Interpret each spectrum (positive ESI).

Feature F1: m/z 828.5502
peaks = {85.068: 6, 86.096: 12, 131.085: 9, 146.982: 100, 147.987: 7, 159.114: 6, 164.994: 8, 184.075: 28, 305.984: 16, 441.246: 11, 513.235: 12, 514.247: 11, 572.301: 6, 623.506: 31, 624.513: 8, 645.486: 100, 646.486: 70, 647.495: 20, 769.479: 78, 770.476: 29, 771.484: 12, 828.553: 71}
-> Ion formula C46H80NNaO8P+; adduct and structure open. Likely class: Glycerophospholipids. RT 5.6 min.
Peaks: m/z 86.096 C5H12N+ | m/z 131.085 C10H11+ | m/z 146.982 C2H5NaO4P+ | m/z 184.075 C12H10NO+ | m/z 513.235 C27H39NaO6P+ | m/z 514.247 C27H40NaO6P+• | m/z 769.479 C43H71NaO8P+ | m/z 770.476 C42H70NNaO8P+ | m/z 828.553 C46H80NNaO8P+ (precursor)

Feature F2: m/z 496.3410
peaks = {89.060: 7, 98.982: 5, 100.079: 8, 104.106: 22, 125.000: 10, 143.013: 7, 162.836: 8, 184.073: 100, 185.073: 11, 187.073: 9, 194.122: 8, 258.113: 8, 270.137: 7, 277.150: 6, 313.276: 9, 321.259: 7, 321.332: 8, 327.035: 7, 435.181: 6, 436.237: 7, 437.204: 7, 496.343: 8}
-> Lipid: LPC 16:0 (C24H50NO7P, [M+H]+). RT 4.7 min.
Peaks: m/z 104.106 C5H14NO+ | m/z 125.000 C2H6O4P+ | m/z 184.073 C5H15NO4P+ | m/z 187.073 C5H16O5P+ | m/z 496.343 C24H51NO7P+ (precursor)

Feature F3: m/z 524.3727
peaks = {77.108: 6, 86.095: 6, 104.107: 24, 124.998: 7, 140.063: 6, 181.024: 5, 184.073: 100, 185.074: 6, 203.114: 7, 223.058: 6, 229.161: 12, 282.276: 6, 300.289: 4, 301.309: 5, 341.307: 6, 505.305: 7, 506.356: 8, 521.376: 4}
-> [M+H]+ of LPC 18:0, C26H54NO7P (rule-based lipid annotation). The spectrum gives chain length, not branching or attachment site. RT 5.1 min.
Peaks: m/z 104.107 C5H14NO+ | m/z 184.073 C5H15NO4P+ | m/z 301.309 C19H41O2+ | m/z 341.307 C21H41O3+

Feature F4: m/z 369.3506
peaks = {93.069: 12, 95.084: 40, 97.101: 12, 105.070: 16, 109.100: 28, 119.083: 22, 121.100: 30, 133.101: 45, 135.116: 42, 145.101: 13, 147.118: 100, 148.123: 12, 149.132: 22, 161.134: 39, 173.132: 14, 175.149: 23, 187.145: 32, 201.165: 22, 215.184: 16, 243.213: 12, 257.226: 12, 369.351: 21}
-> Ion formula C27H45+; adduct and structure open. Likely class: Steroids and steroid derivatives. RT 6.2 min.
Peaks: m/z 93.069 C7H9+ | m/z 97.101 C7H13+ | m/z 105.070 C8H9+ | m/z 109.100 C8H13+ | m/z 121.100 C9H13+ | m/z 133.101 C10H13+ | m/z 145.101 C11H13+ | m/z 147.118 C11H15+ | m/z 149.132 C11H17+ | m/z 173.132 C13H17+ | m/z 175.149 C13H19+ | m/z 201.165 C15H21+ | m/z 257.226 C19H29+ | m/z 369.351 C27H45+ (precursor)

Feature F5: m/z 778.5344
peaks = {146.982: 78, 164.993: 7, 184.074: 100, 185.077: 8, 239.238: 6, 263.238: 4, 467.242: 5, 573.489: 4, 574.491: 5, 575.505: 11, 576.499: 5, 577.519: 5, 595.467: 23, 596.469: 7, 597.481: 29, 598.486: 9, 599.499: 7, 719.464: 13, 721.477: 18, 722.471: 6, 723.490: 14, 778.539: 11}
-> [M+H]+ of PC 36:6, C44H76NO8P. RT 5.2 min.
Peaks: m/z 184.074 C5H15NO4P+ | m/z 239.238 C16H31O+ | m/z 263.238 C18H31O+ | m/z 573.489 C37H65O4+ | m/z 575.505 C37H67O4+ | m/z 576.499 C36H66NO4+ | m/z 577.519 C37H69O4+ | m/z 719.464 C41H68O8P+ | m/z 721.477 C41H70O8P+ | m/z 722.471 C40H69NO8P+ | m/z 778.539 C44H77NO8P+ (precursor)

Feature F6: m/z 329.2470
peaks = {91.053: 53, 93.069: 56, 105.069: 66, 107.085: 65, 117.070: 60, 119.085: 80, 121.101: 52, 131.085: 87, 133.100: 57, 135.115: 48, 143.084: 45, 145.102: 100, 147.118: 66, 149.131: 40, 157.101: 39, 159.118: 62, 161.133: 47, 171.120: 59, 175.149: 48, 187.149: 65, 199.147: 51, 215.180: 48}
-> Ion formula C22H33O2+; adduct and structure open. RT 5.4 min.
Peaks: m/z 91.053 C7H7+ | m/z 105.069 C8H9+ | m/z 107.085 C8H11+ | m/z 117.070 C9H9+ | m/z 119.085 C9H11+ | m/z 121.101 C9H13+ | m/z 131.085 C10H11+ | m/z 133.100 C10H13+ | m/z 145.102 C11H13+ | m/z 157.101 C12H13+ | m/z 159.118 C12H15+ | m/z 161.133 C12H17+ | m/z 175.149 C13H19+ | m/z 215.180 C16H23+

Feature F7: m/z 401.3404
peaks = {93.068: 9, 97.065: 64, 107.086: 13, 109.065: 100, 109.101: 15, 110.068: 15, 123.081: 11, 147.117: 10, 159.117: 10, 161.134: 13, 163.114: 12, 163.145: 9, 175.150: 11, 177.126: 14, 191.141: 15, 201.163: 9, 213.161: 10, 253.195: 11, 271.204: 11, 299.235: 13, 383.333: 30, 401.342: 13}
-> Likely formula C27H44O2 ([M+H]+, ion C27H45O2+). Likely class: Steroids and steroid derivatives. RT 5.7 min.
Peaks: m/z 97.065 C6H9O+ | m/z 107.086 C8H11+ | m/z 109.065 C7H9O+ | m/z 109.101 C8H13+ | m/z 123.081 C8H11O+ | m/z 147.117 C11H15+ | m/z 159.117 C12H15+ | m/z 201.163 C15H21+ | m/z 271.204 C19H27O+ | m/z 383.333 C27H43O+ | m/z 401.342 C27H45O2+ (precursor)
Candidates for C27H44O2 [M+H]+, with the chance of each: 23% CC(C)CC(O)CC(C)C1CCC2C3CCC4=CC(=O)CCC4(C)C3CCC12C | 8% 3-oxocholest-4-en-26-ol, CC(CO)CCCC(C)C1CCC2C3CCC4=CC(=O)CCC4(C)C3CCC12C | 3% CC(CCCC(C)(C)O)C1CCC2C3CC=C4CC(=O)CCC4(C)C3CCC12C | 66% other

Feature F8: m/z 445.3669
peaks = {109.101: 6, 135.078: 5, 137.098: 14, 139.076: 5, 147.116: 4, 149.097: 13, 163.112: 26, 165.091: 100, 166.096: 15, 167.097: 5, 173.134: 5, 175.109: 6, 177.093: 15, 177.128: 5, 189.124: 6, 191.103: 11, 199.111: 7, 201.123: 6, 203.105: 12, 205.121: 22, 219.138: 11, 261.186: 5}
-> Ion formula C29H49O3+; adduct and structure open. Likely class: Prenol lipids. RT 6.0 min.
Peaks: m/z 109.101 C8H13+ | m/z 139.076 C8H11O2+ | m/z 147.116 C11H15+ | m/z 163.112 C11H15O+ | m/z 165.091 C10H13O2+ | m/z 177.128 C12H17O+ | m/z 199.111 C14H15O+ | m/z 205.121 C13H17O2+ | m/z 219.138 C14H19O2+ | m/z 261.186 C17H25O2+

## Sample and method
Source: Mus musculus
MS platform: impact
Study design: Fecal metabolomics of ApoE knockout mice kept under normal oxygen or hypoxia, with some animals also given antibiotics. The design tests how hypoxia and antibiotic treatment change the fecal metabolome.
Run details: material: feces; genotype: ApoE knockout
Project: ApoE-Knockout Mice Hypoxia Antibiotics
Repository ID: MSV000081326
